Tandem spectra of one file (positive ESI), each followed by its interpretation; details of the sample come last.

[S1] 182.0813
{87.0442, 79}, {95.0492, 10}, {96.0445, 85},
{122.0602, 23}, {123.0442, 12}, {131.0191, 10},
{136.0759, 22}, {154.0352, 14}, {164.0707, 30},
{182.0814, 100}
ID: Composition C9H12NO3+; not identified further. Elutes at 0.3 min.
Possible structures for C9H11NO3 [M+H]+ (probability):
6% 4-(4-oxo-1-pyridinyl)butanoic acid, O=C(O)CCCn1ccc(=O)cc1
4% 4-(2-oxo-1-pyridinyl)butanoic acid, O=C(O)CCCn1ccccc1=O
4% O=C([O-])CCC[n+]1cccc(O)c1 (in silico)
86% something else
Peak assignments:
87.0442 C4H7O2+ (loss of C5H5NO)
95.0492 C6H7O+ (loss of C3H5NO2)
96.0445 C5H6NO+ (loss of C4H6O2)
122.0602 C7H8NO+ (loss of C2H4O2)
123.0442 C7H7O2+ (loss of C2H5NO)
136.0759 C8H10NO+ (loss of CH2O2)
164.0707 C9H10NO2+ (loss of H2O)
182.0814 C9H12NO3+ (precursor)

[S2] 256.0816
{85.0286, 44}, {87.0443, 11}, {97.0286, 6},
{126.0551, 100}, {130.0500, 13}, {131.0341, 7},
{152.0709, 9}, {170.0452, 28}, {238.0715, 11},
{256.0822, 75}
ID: Composition C11H14NO6+; not identified further. Elutes at 0.4 min.
Possible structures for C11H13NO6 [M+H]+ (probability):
13% 2-(3-hydroxy-2-methyl-4-oxo-1-pyridinyl)pentanedioic acid, Cc1c(O)c(=O)ccn1C(CCC(=O)O)C(=O)O
87% something else
Peak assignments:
85.0286 C4H5O2+
87.0443 C4H7O2+
97.0286 C5H5O2+
126.0551 C6H8NO2+
130.0500 C5H8NO3+
131.0341 C5H7O4+
152.0709 C8H10NO2+
170.0452 C7H8NO4+ (loss of C4H6O2)
238.0715 C11H12NO5+ (loss of H2O)
256.0822 C11H14NO6+ (precursor)

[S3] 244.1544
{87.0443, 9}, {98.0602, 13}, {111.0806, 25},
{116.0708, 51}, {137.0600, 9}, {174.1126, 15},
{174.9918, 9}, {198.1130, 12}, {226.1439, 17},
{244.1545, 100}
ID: Composition C12H22NO4+; not identified further. Elutes at 0.4 min.
Peak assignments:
87.0443 C4H7O2+
98.0602 C5H8NO+
111.0806 C7H11O+
116.0708 C5H10NO2+
174.1126 C8H16NO3+ (loss of C4H6O)
198.1130 C10H16NO3+ (loss of C2H6O)
226.1439 C12H20NO3+ (loss of H2O)
244.1545 C12H22NO4+ (precursor)

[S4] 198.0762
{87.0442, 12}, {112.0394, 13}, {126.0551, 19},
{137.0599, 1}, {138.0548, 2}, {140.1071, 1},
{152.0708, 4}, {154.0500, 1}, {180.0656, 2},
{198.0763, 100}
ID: Composition C9H12NO4+; not identified further. Elutes at 0.4 min.
Peak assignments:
87.0442 C4H7O2+
112.0394 C5H6NO2+ (loss of C4H6O2)
126.0551 C6H8NO2+ (loss of C3H4O2)
137.0599 C8H9O2+ (loss of CH3NO2)
138.0548 C7H8NO2+ (loss of C2H4O2)
152.0708 C8H10NO2+ (loss of CH2O2)
180.0656 C9H10NO3+ (loss of H2O)
198.0763 C9H12NO4+ (precursor)

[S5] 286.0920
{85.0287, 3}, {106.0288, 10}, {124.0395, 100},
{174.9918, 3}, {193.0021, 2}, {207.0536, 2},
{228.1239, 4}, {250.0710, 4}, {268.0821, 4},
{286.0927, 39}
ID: Composition C12H16NO7+; not identified further. Elutes at 0.4 min.
Possible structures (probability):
25% Buchananine, O=C(OCC1OC(O)C(O)C(O)C1O)c1cccnc1 as [M+H]+
6% O=CC(O)C(O)C(O)C(O)COC(=O)c1ccncc1 as [M+H]+
5% O=CC(O)C(O)C(O)C(O)COC(=O)c1cccnc1 as [M+H]+
3% N-Glucosylnicotinate, O=C(O)c1ccc[n+](C2OC(CO)C(O)C(O)C2O)c1 as [M]+
61% something else
Peak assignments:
106.0288 C6H4NO+
124.0395 C6H6NO2+
250.0710 C12H12NO5+ (loss of 2 H2O)
268.0821 C12H14NO6+ (loss of H2O)
286.0927 C12H16NO7+ (precursor)

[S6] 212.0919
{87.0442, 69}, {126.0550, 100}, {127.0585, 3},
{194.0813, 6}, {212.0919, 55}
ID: C10H14NO4+; most likely C10H13NO4 as [M+H]+. No structure assigned. Elutes at 0.4 min.
Possible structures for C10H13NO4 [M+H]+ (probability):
12% 4-(3-hydroxy-2-methyl-4-oxo-1-pyridinyl)butanoic acid, Cc1c(O)c(=O)ccn1CCCC(=O)O
4% 4-[5-hydroxy-2-(hydroxymethyl)pyridin-1-ium-1-yl]butanoate, O=C([O-])CCC[n+]1cc(O)ccc1CO
84% something else
Peak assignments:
87.0442 C4H7O2+
126.0550 C6H8NO2+ (loss of C4H6O2)
194.0813 C10H12NO3+ (loss of H2O)
212.0919 C10H14NO4+ (precursor)

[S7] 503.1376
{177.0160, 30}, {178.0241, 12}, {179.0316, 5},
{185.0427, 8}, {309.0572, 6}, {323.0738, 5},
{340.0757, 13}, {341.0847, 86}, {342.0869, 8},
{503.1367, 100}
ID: C19H28NaO14+; most likely C19H28O14 as [M+Na]+. No structure assigned. Likely class: Organooxygen compounds. Elutes at 0.4 min.
Possible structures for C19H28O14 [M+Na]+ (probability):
11% COc1cc(O)cc(OC2OC(CO)C(O)C(O)C2O)c1OC1OC(CO)C(O)C(O)C1O (in silico)
4% COc1c(OC2OC(CO)C(O)C(O)C2O)ccc(OC2OC(CO)C(O)C(O)C2O)c1O (in silico)
4% COc1cc(OC2OC(CO)C(O)C(O)C2O)cc(O)c1OC1OC(CO)C(O)C(O)C1O (in silico)
81% something else
Peak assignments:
177.0160 C7H6NaO4+
178.0241 C7H7NaO4+•
179.0316 C7H8NaO4+
185.0427 C6H10NaO5+
309.0572 C12H14NaO8+
323.0738 C13H16NaO8+
340.0757 C13H17NaO9+•
341.0847 C13H18NaO9+
503.1367 C19H28NaO14+ (precursor)

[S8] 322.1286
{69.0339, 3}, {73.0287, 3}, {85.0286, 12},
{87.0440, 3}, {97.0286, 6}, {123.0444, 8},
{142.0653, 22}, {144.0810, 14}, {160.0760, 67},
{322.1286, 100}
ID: C16H20NO6+; most likely C16H19NO6 as [M+H]+. No structure assigned. Elutes at 0.4 min.
Peak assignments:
69.0339 C4H5O+
73.0287 C3H5O2+
85.0286 C4H5O2+
87.0440 C4H7O2+
97.0286 C5H5O2+
123.0444 C7H7O2+
142.0653 C10H8N+
144.0810 C10H10N+
160.0760 C10H10NO+
322.1286 C16H20NO6+ (precursor)

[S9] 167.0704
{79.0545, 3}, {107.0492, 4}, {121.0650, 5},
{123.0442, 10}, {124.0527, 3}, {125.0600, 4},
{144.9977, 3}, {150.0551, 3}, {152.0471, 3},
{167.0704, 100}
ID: Composition C9H11O3+; not identified further. Elutes at 0.4 min.
Peak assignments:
79.0545 C6H7+ (loss of C3H4O3)
107.0492 C7H7O+ (loss of C2H4O2)
121.0650 C8H9O+ (loss of CH2O2)
123.0442 C7H7O2+ (loss of C2H4O)
124.0527 C7H8O2+•
125.0600 C7H9O2+ (loss of C2H2O)
152.0471 C8H8O3+•
167.0704 C9H11O3+ (precursor)

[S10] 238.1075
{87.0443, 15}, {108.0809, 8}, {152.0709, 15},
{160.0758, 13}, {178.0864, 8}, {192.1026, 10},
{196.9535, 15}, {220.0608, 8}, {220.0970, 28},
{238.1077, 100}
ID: Composition C12H16NO4+; not identified further. Elutes at 0.4 min.
Peak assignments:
87.0443 C4H7O2+
108.0809 C7H10N+
152.0709 C8H10NO2+ (loss of C4H6O2)
160.0758 C10H10NO+ (loss of C2H6O3)
178.0864 C10H12NO2+ (loss of C2H4O2)
192.1026 C11H14NO2+ (loss of CH2O2)
220.0970 C12H14NO3+ (loss of H2O)
238.1077 C12H16NO4+ (precursor)

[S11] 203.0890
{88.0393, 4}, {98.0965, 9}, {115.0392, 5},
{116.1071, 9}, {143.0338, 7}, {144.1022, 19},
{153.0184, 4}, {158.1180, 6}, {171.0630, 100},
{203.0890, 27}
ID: C7H16NaO5+; most likely C7H16O5 as [M+Na]+. No structure assigned. Elutes at 0.4 min.
Possible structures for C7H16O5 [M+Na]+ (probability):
7% COC(CC(O)C(O)CO)OC (in silico)
4% COC(OC)C(O)C(O)C(C)O (in silico)
89% something else
Peak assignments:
115.0392 C5H7O3+ (loss of C2H9NaO2)
171.0630 C6H12NaO4+ (loss of CH4O)
203.0890 C7H16NaO5+ (precursor)

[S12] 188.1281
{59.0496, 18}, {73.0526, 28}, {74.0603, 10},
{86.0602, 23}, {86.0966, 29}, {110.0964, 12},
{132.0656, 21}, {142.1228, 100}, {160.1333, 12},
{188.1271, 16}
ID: Composition C9H18NO3+; not identified further. Likely class: Carboxylic acids and derivatives. Elutes at 0.5 min.
Possible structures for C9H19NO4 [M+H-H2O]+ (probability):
15% CC(C)CC(NC(C)C(O)O)C(=O)O
3% CCC(C)C(NC(C)C(O)O)C(=O)O
82% something else
Peak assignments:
59.0496 C3H7O+
74.0603 C3H8NO+
86.0602 C4H8NO+
86.0966 C5H12N+
110.0964 C7H12N+ (loss of C2H6O3)
132.0656 C5H10NO3+ (loss of C4H8)
142.1228 C8H16NO+ (loss of CH2O2)
160.1333 C8H18NO2+ (loss of CO)
188.1271 C9H18NO3+ (precursor)

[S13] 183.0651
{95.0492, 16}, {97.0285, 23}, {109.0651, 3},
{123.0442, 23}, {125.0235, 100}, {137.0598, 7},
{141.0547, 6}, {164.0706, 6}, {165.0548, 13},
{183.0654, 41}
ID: C9H11O4+; most likely C9H10O4 as [M+H]+. No structure assigned. Elutes at 0.5 min.
Peak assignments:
95.0492 C6H7O+ (loss of C3H4O3)
97.0285 C5H5O2+ (loss of C4H6O2)
123.0442 C7H7O2+ (loss of C2H4O2)
125.0235 C6H5O3+ (loss of C3H6O)
137.0598 C8H9O2+ (loss of CH2O2)
141.0547 C7H9O3+ (loss of C2H2O)
165.0548 C9H9O3+ (loss of H2O)
183.0654 C9H11O4+ (precursor)

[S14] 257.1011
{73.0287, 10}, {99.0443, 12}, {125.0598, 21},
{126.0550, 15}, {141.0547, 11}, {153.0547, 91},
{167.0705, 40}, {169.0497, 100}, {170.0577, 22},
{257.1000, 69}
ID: No annotation. Elutes at 0.5 min.

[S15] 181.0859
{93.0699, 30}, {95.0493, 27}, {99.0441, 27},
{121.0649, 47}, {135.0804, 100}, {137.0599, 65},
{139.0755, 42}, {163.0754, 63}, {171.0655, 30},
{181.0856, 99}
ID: C10H13O3+; most likely C10H12O3 as [M+H]+. No structure assigned. Elutes at 0.6 min.
Possible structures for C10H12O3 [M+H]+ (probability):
5% Coniferyl alcohol, COc1cc(C=CCO)ccc1O
95% something else
Peak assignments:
93.0699 C7H9+ (loss of C3H4O3)
95.0493 C6H7O+ (loss of C4H6O2)
99.0441 C5H7O2+ (loss of C5H6O)
121.0649 C8H9O+ (loss of C2H4O2)
135.0804 C9H11O+ (loss of CH2O2)
137.0599 C8H9O2+ (loss of C2H4O)
139.0755 C8H11O2+ (loss of C2H2O)
163.0754 C10H11O2+ (loss of H2O)
181.0856 C10H13O3+ (precursor)

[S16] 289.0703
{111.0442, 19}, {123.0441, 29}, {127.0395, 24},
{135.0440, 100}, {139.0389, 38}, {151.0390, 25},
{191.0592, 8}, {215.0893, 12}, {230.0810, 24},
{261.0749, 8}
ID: C15H13O6+; most likely C15H12O6 as [M+H]+. No structure assigned. Elutes at 0.6 min.
Possible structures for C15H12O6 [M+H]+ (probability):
12% 2-(3,4-dihydroxyphenyl)-2H-chromene-3,5,7-triol, OC1=Cc2c(O)cc(O)cc2OC1c1ccc(O)c(O)c1
6% Oc1ccc2c(c1)OC1c3c(O)cc(O)cc3OC2C1O
5% 2-(2,6-dihydroxyphenyl)-5,7-dihydroxy-4H-chromen-3-one, O=C1Cc2c(O)cc(O)cc2OC1c1c(O)cccc1O
77% something else
Peak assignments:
111.0442 C6H7O2+
123.0441 C7H7O2+
127.0395 C6H7O3+
135.0440 C8H7O2+
139.0389 C7H7O3+
151.0390 C8H7O3+
261.0749 C14H13O5+ (loss of CO)

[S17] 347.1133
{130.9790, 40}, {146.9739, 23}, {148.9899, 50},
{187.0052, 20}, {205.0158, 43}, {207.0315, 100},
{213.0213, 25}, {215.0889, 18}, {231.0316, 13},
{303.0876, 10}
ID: Unassigned. Elutes at 0.6 min.

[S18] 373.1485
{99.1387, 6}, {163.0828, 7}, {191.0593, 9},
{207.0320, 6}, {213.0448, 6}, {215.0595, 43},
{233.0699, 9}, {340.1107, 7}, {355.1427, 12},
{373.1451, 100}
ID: No annotation. Elutes at 0.6 min.

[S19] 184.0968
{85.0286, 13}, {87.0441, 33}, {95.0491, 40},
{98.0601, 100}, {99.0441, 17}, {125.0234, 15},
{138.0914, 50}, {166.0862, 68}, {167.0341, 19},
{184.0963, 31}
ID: Composition C9H14NO3+; not identified further. Elutes at 0.6 min.
Possible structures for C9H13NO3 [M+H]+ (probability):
11% 4-(pent-4-ynoylamino)butanoic acid, C#CCCC(=O)NCCCC(=O)O
89% something else
Peak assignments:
85.0286 C4H5O2+ (loss of C5H9NO)
87.0441 C4H7O2+ (loss of C5H7NO)
95.0491 C6H7O+ (loss of C3H7NO2)
98.0601 C5H8NO+ (loss of C4H6O2)
99.0441 C5H7O2+ (loss of C4H7NO)
125.0234 C6H5O3+ (loss of C3H9N)
138.0914 C8H12NO+ (loss of CH2O2)
166.0862 C9H12NO2+ (loss of H2O)
184.0963 C9H14NO3+ (precursor)

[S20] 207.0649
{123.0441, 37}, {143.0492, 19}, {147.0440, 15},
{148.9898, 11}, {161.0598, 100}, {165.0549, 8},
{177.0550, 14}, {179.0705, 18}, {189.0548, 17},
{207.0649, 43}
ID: Composition C11H11O4+; not identified further. Elutes at 0.6 min.
Peak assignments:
123.0441 C7H7O2+ (loss of C4H4O2)
143.0492 C10H7O+ (loss of CH2O2 + H2O)
147.0440 C9H7O2+ (loss of C2H4O2)
161.0598 C10H9O2+ (loss of CH2O2)
165.0549 C9H9O3+ (loss of C2H2O)
177.0550 C10H9O3+ (loss of CH2O)
179.0705 C10H11O3+ (loss of CO)
189.0548 C11H9O3+ (loss of H2O)
207.0649 C11H11O4+ (precursor)

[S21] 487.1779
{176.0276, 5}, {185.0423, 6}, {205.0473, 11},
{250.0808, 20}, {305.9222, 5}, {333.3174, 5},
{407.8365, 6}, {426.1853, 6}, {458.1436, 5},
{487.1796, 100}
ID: Not annotated. Elutes at 0.7 min.

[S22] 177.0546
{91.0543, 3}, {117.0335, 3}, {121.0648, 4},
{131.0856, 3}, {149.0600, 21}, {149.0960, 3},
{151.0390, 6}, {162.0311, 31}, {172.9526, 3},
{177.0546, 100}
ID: Composition C10H9O3+; not identified further. Elutes at 0.8 min.
Peak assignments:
91.0543 C7H7+ (loss of C3H2O3)
117.0335 C8H5O+ (loss of C2H4O2)
121.0648 C8H9O+ (loss of C2O2)
149.0600 C9H9O2+ (loss of CO)
151.0390 C8H7O3+ (loss of C2H2)
162.0311 C9H6O3+•
177.0546 C10H9O3+ (precursor)

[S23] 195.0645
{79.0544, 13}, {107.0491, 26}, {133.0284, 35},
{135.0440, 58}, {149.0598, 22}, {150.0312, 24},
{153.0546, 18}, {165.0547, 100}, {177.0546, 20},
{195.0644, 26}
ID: C10H11O4+; most likely C10H10O4 as [M+H]+. No structure assigned. Elutes at 0.8 min.
Peak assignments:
79.0544 C6H7+
107.0491 C7H7O+ (loss of C3H4O3)
133.0284 C8H5O2+ (loss of C2H6O2)
135.0440 C8H7O2+ (loss of C2H4O2)
149.0598 C9H9O2+ (loss of CH2O2)
150.0312 C8H6O3+•
153.0546 C8H9O3+ (loss of C2H2O)
165.0547 C9H9O3+ (loss of CH2O)
177.0546 C10H9O3+ (loss of H2O)
195.0644 C10H11O4+ (precursor)

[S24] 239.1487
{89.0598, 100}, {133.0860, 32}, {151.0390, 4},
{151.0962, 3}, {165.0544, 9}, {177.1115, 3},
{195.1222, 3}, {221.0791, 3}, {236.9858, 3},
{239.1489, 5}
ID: Composition C10H23O6+; not identified further. Likely class: Organooxygen compounds. Possibly formed in the source. Elutes at 0.8 min.
Peak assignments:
89.0598 C4H9O2+
133.0860 C6H13O3+
239.1489 C10H23O6+ (precursor)

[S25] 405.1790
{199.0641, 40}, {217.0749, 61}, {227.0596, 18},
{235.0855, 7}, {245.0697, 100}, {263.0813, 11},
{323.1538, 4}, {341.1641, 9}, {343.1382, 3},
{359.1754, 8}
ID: No confident match or formula. Elutes at 0.9 min.

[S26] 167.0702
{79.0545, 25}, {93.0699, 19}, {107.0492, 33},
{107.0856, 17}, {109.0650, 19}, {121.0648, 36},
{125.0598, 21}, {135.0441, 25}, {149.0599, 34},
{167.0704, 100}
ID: Composition C9H11O3+; not identified further. Elutes at 0.9 min.
Peak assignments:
79.0545 C6H7+ (loss of C3H4O3)
93.0699 C7H9+ (loss of C2H2O3)
107.0492 C7H7O+ (loss of C2H4O2)
109.0650 C7H9O+ (loss of C2H2O2)
121.0648 C8H9O+ (loss of CH2O2)
125.0598 C7H9O2+ (loss of C2H2O)
135.0441 C8H7O2+ (loss of CH4O)
149.0599 C9H9O2+ (loss of H2O)
167.0704 C9H11O3+ (precursor)

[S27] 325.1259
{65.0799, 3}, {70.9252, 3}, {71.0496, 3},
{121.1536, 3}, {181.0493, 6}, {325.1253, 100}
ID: No annotation. Elutes at 1.1 min.

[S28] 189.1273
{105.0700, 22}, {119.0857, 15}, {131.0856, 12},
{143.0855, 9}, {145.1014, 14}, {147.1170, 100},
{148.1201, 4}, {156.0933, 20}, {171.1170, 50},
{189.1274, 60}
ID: Composition C13H17O+; not identified further. Elutes at 1.1 min.
Peak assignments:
105.0700 C8H9+ (loss of C5H8O)
119.0857 C9H11+ (loss of C4H6O)
131.0856 C10H11+ (loss of C3H6O)
143.0855 C11H11+ (loss of C2H6O)
145.1014 C11H13+ (loss of C2H4O)
147.1170 C11H15+ (loss of C2H2O)
156.0933 C12H12+•
171.1170 C13H15+ (loss of H2O)
189.1274 C13H17O+ (precursor)

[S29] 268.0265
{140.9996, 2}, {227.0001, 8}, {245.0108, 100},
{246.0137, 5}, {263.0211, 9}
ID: No annotation. Elutes at 1.2 min.

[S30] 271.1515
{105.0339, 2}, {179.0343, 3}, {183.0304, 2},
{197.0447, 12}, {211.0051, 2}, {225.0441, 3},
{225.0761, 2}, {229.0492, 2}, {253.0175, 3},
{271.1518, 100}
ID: Not annotated. Elutes at 1.2 min.

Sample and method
MS platform: Q Exactive
Sample: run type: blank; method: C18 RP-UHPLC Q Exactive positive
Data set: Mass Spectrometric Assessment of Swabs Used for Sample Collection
